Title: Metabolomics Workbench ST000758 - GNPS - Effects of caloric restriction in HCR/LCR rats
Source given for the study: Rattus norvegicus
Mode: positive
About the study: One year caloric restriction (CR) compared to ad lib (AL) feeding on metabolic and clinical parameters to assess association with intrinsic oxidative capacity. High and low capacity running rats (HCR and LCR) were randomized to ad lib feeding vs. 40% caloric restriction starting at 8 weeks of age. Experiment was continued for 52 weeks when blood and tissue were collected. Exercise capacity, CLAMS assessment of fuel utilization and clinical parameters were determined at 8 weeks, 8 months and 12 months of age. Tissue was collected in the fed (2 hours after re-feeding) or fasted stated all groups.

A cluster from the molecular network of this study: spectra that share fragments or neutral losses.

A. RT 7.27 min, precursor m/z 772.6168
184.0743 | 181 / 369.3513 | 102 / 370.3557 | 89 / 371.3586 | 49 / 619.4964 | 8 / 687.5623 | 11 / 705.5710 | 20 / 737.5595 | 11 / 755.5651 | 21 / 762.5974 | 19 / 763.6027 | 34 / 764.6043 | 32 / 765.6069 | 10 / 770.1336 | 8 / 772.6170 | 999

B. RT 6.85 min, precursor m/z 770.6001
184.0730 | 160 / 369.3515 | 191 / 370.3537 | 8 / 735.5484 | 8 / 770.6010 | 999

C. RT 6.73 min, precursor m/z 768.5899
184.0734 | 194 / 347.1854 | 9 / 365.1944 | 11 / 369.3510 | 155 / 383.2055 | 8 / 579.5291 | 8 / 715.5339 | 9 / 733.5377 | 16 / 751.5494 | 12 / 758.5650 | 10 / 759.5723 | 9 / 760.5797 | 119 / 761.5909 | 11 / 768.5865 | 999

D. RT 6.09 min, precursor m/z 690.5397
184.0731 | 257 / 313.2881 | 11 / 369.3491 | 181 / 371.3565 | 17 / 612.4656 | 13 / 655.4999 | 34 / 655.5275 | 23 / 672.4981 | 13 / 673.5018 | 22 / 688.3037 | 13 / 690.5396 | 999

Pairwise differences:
B vs D: delta m/z 80.0604, +C6H8
A vs B: delta m/z 2.0167, +H2
A vs C: delta m/z 4.0269, +H4

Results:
B: Fragments: 369.3515 C27H45+, 184.0730 C5H15NO4P+. Lipid: PC O-36:3 (C44H84NO7P, [M+H]+). Only the total of carbons and double bonds is known.
D: [M+H]+ of PC O-30:1, C38H76NO7P (rule-based lipid annotation).
A: Lipid: PC O-36:2 (C44H86NO7P, [M+H]+).
C: [M+H]+ of PC O-36:4, C44H82NO7P (rule-based lipid annotation).
